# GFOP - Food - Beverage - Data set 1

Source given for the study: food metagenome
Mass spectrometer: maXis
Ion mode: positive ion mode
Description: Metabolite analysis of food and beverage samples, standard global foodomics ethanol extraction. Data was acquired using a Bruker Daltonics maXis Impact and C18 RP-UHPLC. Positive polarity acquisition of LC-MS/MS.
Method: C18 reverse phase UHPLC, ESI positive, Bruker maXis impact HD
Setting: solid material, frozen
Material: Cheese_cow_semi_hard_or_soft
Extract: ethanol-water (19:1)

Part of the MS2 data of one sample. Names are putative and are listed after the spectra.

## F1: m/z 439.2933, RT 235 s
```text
(70.0664,19)
(86.0975,6)
(110.0716,2)
(116.0713,7) C5H10NO2+
(120.0803,3)
(169.1333,2)
(183.1497,65) C10H19N2O+
(184.1528,8)
(185.1637,3)
(211.1447,37) C11H19N2O2+
(212.1477,5)
(229.1553,100) C11H21N2O3+
(230.1581,14)
(324.2282,5) C17H30N3O3+
(326.2091,4)
(342.2403,3)
(439.2941,4) precursor
```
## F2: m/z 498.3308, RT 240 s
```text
(70.0665,4)
(86.0974,3)
(110.0717,3)
(127.0870,43) C6H11N2O+
(128.0900,3)
(155.0822,100) C7H11N2O2+
(156.0853,9)
(169.1345,2)
(183.1495,5) C10H19N2O+
(185.1655,3)
(211.1449,3)
(229.1563,8)
(231.1708,5) C11H23N2O3+
(240.1716,18)
(241.1758,2)
(250.1568,3)
(268.1664,25) C15H24O4+•
(269.1695,4)
(339.2408,8)
(367.2367,6) C23H31N2O2+
```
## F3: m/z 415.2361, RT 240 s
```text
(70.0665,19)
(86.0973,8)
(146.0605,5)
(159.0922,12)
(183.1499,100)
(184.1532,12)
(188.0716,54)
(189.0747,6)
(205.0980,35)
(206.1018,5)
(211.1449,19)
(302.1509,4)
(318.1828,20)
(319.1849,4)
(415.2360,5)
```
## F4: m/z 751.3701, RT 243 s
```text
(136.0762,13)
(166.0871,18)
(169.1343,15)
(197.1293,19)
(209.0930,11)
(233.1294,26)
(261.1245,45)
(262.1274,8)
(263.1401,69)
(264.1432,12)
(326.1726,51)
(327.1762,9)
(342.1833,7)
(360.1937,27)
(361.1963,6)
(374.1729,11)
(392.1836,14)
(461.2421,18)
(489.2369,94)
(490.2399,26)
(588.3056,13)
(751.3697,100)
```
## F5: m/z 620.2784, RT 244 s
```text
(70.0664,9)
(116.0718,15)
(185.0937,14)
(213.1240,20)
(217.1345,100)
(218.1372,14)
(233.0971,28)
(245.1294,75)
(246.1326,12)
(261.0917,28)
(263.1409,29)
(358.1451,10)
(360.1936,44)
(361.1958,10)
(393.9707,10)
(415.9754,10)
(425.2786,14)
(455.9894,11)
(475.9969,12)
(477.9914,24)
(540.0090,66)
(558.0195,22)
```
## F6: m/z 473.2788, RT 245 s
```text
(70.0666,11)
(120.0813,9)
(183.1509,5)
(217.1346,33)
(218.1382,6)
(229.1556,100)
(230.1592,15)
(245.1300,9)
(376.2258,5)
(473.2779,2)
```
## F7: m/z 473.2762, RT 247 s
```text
(70.0663,12)
(120.0805,9)
(183.1498,5) C10H19N2O+
(211.1449,2)
(217.1335,39) C13H17N2O+
(218.1370,6)
(229.1547,100) C11H21N2O3+
(230.1577,16)
(245.1281,12) C14H17N2O2+
(246.1322,2)
(376.2234,5) C20H30N3O4+ loss of C5H7NO
```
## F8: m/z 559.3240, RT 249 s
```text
(70.0665,21)
(86.0975,51)
(101.0706,31) C4H9N2O+
(120.0800,28)
(130.0669,27)
(136.0762,27) C8H10NO+
(188.0714,33)
(197.1274,21) C10H17N2O2+
(199.1803,57) C11H23N2O+
(205.0987,35)
(215.1385,38) C10H19N2O3+
(217.1336,22) C13H17N2O+
(227.1737,40)
(242.1501,36) C11H20N3O3+
(263.1381,32) C14H19N2O3+
(270.1243,36)
(298.1156,20) C13H18N2O6+•
(315.1469,100) C18H21NO4+•
(316.1288,87) C16H18N3O4+
(317.1329,23)
(333.1556,46) C16H21N4O4+
(355.2314,21)
```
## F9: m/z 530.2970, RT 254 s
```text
(70.0663,6)
(86.0959,3)
(120.0801,8)
(127.0864,32) C6H11N2O+
(128.0896,3)
(129.1036,3)
(155.0816,53) C7H11N2O2+
(156.0834,4)
(183.1486,3)
(217.1337,4) C13H17N2O+
(229.1543,100) C11H21N2O3+
(230.1573,13)
(274.1537,4)
(284.1382,7) C16H18N3O2+
(302.1506,6)
(376.2221,3)
(399.2046,3)
(530.3015,2) precursor
```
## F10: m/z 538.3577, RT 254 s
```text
(70.0659,17) C4H8N+
(86.0964,7) C5H12N+
(126.0543,5) C6H8NO2+
(136.0751,4) C8H10NO+
(169.1329,15) C9H17N2O+
(183.1480,63) C10H19N2O+
(184.1508,9)
(197.1277,11) C10H17N2O2+
(211.1431,92) C11H19N2O2+
(212.1460,13)
(215.1378,81) C10H19N2O3+
(216.1416,8)
(229.1535,100) C11H21N2O3+
(230.1566,13)
(292.2000,3)
(310.2113,15) C16H28N3O3+
(311.2139,2)
(324.2273,8) C17H30N3O3+
(328.2213,9)
(342.2380,6) C17H32N3O4+
(425.2736,5)
(538.3571,20) precursor
```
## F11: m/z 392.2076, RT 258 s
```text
(86.0968,8)
(110.0710,19) C5H8N3+ histidine immonium
(120.0807,48)
(122.0711,10) C6H8N3+
(130.0649,36) C9H8N+
(159.0911,14) C10H11N2+
(166.0605,6) C7H8N3O2+
(167.0921,27) C7H11N4O+
(170.0603,10) C11H8NO+
(178.0621,6)
(193.0712,6) C8H9N4O2+
(195.0869,87) C8H11N4O2+
(196.0898,8)
(198.1271,49) C14H16N+
(199.1298,9)
(224.1172,12) C14H14N3+
(233.1626,8)
(307.1178,6) C17H15N4O2+ loss of C5H11N
(324.1443,100) C17H18N5O2+ loss of C5H8
(325.1479,18)
(336.1442,10) C18H18N5O2+ loss of C4H8
(392.2083,9) precursor
```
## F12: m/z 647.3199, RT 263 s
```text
(70.0660,9) C4H8N+
(129.1011,4)
(136.0758,4)
(157.0970,20) C7H13N2O2+
(159.0911,9) C10H11N2+
(183.1484,92) C10H19N2O+
(184.1517,11)
(188.0696,12) C11H10NO2+
(205.0978,47) C11H13N2O2+
(206.1018,6)
(211.1433,79) C11H19N2O2+
(212.1458,10)
(229.1534,4)
(233.0942,20)
(234.0985,4)
(318.1804,36) C17H24N3O3+
(319.1830,7)
(330.1448,8)
(333.0607,7)
(415.2327,100)
(416.2347,24)
(417.2385,5)
```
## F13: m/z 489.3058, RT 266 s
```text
(70.0661,17)
(86.0970,14) C5H12N+
(120.0803,47)
(121.0838,5)
(126.0542,3)
(183.1482,100) C10H19N2O+
(184.1516,13)
(211.1430,49) C11H19N2O2+
(212.1469,6)
(217.1328,46) C13H17N2O+
(218.1355,9)
(229.1530,6)
(233.1631,4)
(245.1275,42) C14H17N2O2+
(245.1847,18) C12H25N2O3+
(246.1297,9)
(279.1703,4)
(342.2369,30) C17H32N3O4+
(343.2404,7)
(358.2118,8) C20H28N3O3+
(376.2227,9) C20H30N3O4+
(489.3066,16) precursor
```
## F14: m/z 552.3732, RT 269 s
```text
(70.0657,5) C4H8N+
(86.0964,4) C5H12N+
(126.0544,3)
(183.1485,34) C10H19N2O+
(184.1522,4)
(211.1435,50) C11H19N2O2+
(212.1464,6)
(229.1538,100) C11H21N2O3+
(230.1566,15)
(306.2168,3)
(324.2274,12) C17H30N3O3+
(325.2299,2)
(342.2388,6) C17H32N3O4+
(421.2783,3)
(439.2910,4) C22H39N4O5+
(552.3734,14) precursor
```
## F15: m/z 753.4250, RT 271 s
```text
(120.0795,15)
(136.0747,17)
(169.1322,100)
(195.0734,17)
(197.1290,58)
(212.1020,23) C9H14N3O3+
(229.1548,88) C11H21N2O3+
(230.1130,63) C9H16N3O4+
(240.0976,34) C10H14N3O4+
(258.1075,60) C8H14N6O4+•
(263.1367,16)
(338.1336,22) C24H17FN+
(360.1904,49) C19H26N3O4+
(409.2070,20) C28H26FN2+
(437.2053,23)
(459.2592,27) C25H31N8O+
(624.8718,55)
(625.3737,34)
(625.8787,18)
(744.4177,35)
(744.9230,23)
(753.4202,34) precursor
```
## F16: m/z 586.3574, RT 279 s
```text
(70.0660,6) C4H8N+
(86.0968,4) C5H12N+
(183.1488,30) C10H19N2O+
(184.1512,4)
(211.1431,51) C11H19N2O2+
(212.1461,5)
(217.1332,5) C13H17N2O+
(229.1540,6) C11H21N2O3+
(245.1256,5)
(263.1378,100) C14H19N2O3+
(264.1411,17)
(265.1454,2)
(306.2174,4)
(324.2272,11) C17H30N3O3+
(325.2288,2)
(358.2107,3)
(376.2221,6) C20H30N3O4+
(421.2803,3)
(473.2732,4)
(586.3577,19) precursor
```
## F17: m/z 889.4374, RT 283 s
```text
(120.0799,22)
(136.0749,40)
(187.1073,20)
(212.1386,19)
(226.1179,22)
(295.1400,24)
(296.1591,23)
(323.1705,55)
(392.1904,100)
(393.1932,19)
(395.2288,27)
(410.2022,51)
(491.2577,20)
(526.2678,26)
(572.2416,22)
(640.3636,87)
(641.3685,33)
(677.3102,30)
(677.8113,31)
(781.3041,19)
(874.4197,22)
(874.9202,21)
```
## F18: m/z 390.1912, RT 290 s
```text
(108.0553,2) C5H6N3+
(130.0645,6) C9H8N+
(162.0283,4)
(163.0604,3) C7H7N4O+
(165.0766,5) C7H9N4O+
(183.1041,2)
(191.0555,5) C8H7N4O2+
(192.0635,16) C8H8N4O2+•
(193.0710,100) C8H9N4O2+
(194.0736,10)
(198.1269,15) C14H16N+
(322.1283,48) C17H16N5O2+ loss of C5H8
(323.1313,10)
(334.1296,2) C18H16N5O2+ loss of C4H8
(390.1908,22) precursor
```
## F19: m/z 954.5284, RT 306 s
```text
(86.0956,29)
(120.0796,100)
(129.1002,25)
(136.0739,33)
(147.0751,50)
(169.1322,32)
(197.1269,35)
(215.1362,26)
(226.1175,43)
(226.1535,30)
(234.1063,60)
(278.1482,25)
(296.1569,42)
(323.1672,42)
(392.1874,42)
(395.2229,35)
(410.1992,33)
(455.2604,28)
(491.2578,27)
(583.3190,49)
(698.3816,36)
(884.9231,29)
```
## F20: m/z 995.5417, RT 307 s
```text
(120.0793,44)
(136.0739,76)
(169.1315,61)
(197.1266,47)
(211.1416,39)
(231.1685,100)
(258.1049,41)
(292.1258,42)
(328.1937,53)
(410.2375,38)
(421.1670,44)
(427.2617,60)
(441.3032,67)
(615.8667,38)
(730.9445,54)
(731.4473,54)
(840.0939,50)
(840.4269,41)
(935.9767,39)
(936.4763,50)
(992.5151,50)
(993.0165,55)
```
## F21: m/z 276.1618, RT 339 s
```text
(102.0550,7) C4H8NO2+
(104.0529,53) C4H10NS+
(105.0555,4)
(127.1095,10)
(133.0322,83) C5H9O2S+
(134.0356,9)
(135.0279,6)
(150.0579,100) C5H12NO2S+
(151.0620,4)
(152.1432,13) C10H18N+
(167.0273,4)
(182.1538,24) C11H20NO+ loss of C2H6O2S
(219.0880,4)
(228.1577,26)
(237.0994,15)
```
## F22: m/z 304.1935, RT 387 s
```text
(95.0849,6) C7H11+
(102.0557,13) C4H8NO2+
(104.0520,44) C4H10NS+
(133.0312,100) C5H9O2S+
(134.0345,7)
(137.1233,5)
(150.0590,66) C5H12NO2S+
(151.0634,5)
(155.1412,7)
(180.1713,8)
(210.1833,19)
(256.1900,36) C14H26NO3+ loss of CH4S
(257.1953,6)
(302.3077,13)
```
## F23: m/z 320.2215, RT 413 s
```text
(95.0871,4)
(120.0811,100)
(121.0825,12)
(149.0572,6)
(166.0866,24) C9H12NO2+
```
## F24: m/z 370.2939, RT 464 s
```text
(71.0872,5)
(85.1017,6) C6H13+
(89.0603,8)
(91.0560,6)
(93.0707,7) C7H9+
(95.0494,10) C6H7O+
(121.0648,100) C8H9O+
(122.0669,7)
(133.0870,6)
(147.0788,6)
(149.0975,5)
(165.0895,34)
(227.1262,27)
(247.2096,5)
```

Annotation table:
F1 (439.2933): Likely formula C22H38N4O5 ([M+H]+, ion C22H39N4O5+). Class: Polypeptides.
Ranked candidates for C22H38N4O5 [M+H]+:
- CC(C)CC(N)C(=O)N1CCCC1C(=O)N1CCCC1C(=O)NC(CC(C)C)C(=O)O, p=4%
- CCC(C)C(NC(=O)C1CCCN1C(=O)C1CCCN1C(=O)C(N)CC(C)C)C(=O)O (in silico), p=4%
- CCC(C)C(N)C(=O)N1CCCC1C(=O)N1CCCC1C(=O)NC(C(=O)O)C(C)CC (in silico), p=3%
- CCC(C)C(N)C(=O)N1CCCC1C(=O)N1CCCC1C(=O)NC(CC(C)C)C(=O)O (in silico), p=3%
- other, p=86%
F2 (498.3308): Likely formula C24H43N5O6 ([M+H]+, ion C24H44N5O6+). Class: Polypeptides.
F3 (415.2361): Unknown.
F4 (751.3701): Unknown.
F5 (620.2784): No annotation.
F6 (473.2788): Unassigned.
F7 (473.2762): Likely formula C25H36N4O5 ([M+H]+, ion C25H37N4O5+). Class: Polypeptides.
Ranked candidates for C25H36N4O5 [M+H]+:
- CCC(C)C(NC(=O)C1CCCN1C(=O)C(Cc1ccccc1)NC(=O)C1CCCN1)C(=O)O (in silico), p=19%
- CC(C)CC(NC(=O)C1CCCN1C(=O)C(Cc1ccccc1)NC(=O)C1CCCN1)C(=O)O (in silico), p=3%
- other, p=78%
F8 (559.3240): Likely formula C28H42N6O6 ([M+H]+, ion C28H43N6O6+).
Ranked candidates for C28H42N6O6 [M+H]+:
- CCC(C)C(N)C(=O)NC(C(=O)NC(CCC(N)=O)C(=O)NC(Cc1c[nH]c2ccccc12)C(=O)O)C(C)CC (in silico), p=5%
- CCC(C)C(N)C(=O)NC(CC(C)C)C(=O)NC(CCC(N)=O)C(=O)NC(Cc1c[nH]c2ccccc12)C(=O)O (in silico), p=3%
- CC(C)CC(N)C(=O)NC(CC(C)C)C(=O)NC(CCC(N)=O)C(=O)NC(Cc1c[nH]c2ccccc12)C(=O)O (in silico), p=3%
- other, p=89%
F9 (530.2970): Likely formula C27H39N5O6 ([M+H]+, ion C27H40N5O6+). Class: Polypeptides.
Ranked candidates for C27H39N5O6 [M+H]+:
- CCC(C)C(NC(=O)C1CCCN1C(=O)C(Cc1ccccc1)NC(=O)C1CCCN1C(=O)CN)C(=O)O, p=49%
- CC(C)CC(NC(=O)C1CCCN1C(=O)C(Cc1ccccc1)NC(=O)C1CCCN1C(=O)CN)C(=O)O, p=21%
- other, p=30%
F10 (538.3577): Likely formula C27H47N5O6 ([M+H]+, ion C27H48N5O6+).
F11 (392.2076): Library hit: Roquefortine D; C22H25N5O2; [M+H]+; C=CC(C)(C)C12CC3C(=O)NC(Cc4c[nH]cn4)C(=O)N3C1Nc1ccccc12.
F12 (647.3199): Likely formula C31H46N6O7S ([M+H]+, ion C31H47N6O7S+).
F13 (489.3058): Likely formula C26H40N4O5 ([M+H]+, ion C26H41N4O5+). Class: Polypeptides.
F14 (552.3732): Likely formula C28H49N5O6 ([M+H]+, ion C28H50N5O6+). Class: Carboxylic acids and derivatives.
Ranked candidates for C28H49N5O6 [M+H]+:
- CC(C)CC(N)C(=O)N1CCCC1C(=O)NC(CC(C)C)C(=O)N1CCCC1C(=O)NC(CC(C)C)C(=O)O, p=33%
- CCC(C)C(N)C(=O)N1CCCC1C(=O)NC(C(=O)N1CCCC1C(=O)NC(C(=O)O)C(C)CC)C(C)CC (in silico), p=10%
- other, p=57%
F15 (753.4250): Formula C42H53FN8O4 ([M+H]+), rings plus double bonds: 20. No structure assigned.
F16 (586.3574): Likely formula C31H47N5O6 ([M+H]+, ion C31H48N5O6+).
Ranked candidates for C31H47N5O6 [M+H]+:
- CC(C)CC(N)C(=O)N1CCCC1C(=O)NC(CC(C)C)C(=O)N1CCCC1C(=O)NC(Cc1ccccc1)C(=O)O, p=27%
- CCC(C)C(NC(=O)C1CCCN1C(=O)C(N)CC(C)C)C(=O)N1CCCC1C(=O)NC(Cc1ccccc1)C(=O)O (in silico), p=6%
- CCC(C)C(N)C(=O)N1CCCC1C(=O)NC(CC(C)C)C(=O)N1CCCC1C(=O)NC(Cc1ccccc1)C(=O)O (in silico), p=3%
- other, p=64%
F17 (889.4374): No confident match or formula.
F18 (390.1912): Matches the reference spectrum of Roquefortine C. Formula C22H23N5O2, ion [M+H]+, structure C=CC(C)(C)C12CC3C(O)=NC(=Cc4cnc[nH]4)C(=O)N3C1Nc1ccccc12. Compound class: Indoles and derivatives.
F19 (954.5284): No annotation.
F20 (995.5417): Not annotated.
F21 (276.1618): [M+H]+ of Met-C8:0 (C13H25NO3S); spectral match. CCCCCCCC(=O)NC(CCSC)C(=O)O
F22 (304.1935): [M+H]+ of C15H29NO3S; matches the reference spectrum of CCCCCCCCCC(=O)NC(CCSC)C(=O)O.
F23 (320.2215): Putatively Phe-C10:0 (C19H29NO3, [M+H]+): CCCCCCCCCC(=O)NC(Cc1ccccc1)C(=O)O
F24 (370.2939): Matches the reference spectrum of MG 18:3: C21H36O4, ion [M+NH4]+. The chain is known only by its carbons and double bonds. Compound class: monoacylglycerol.
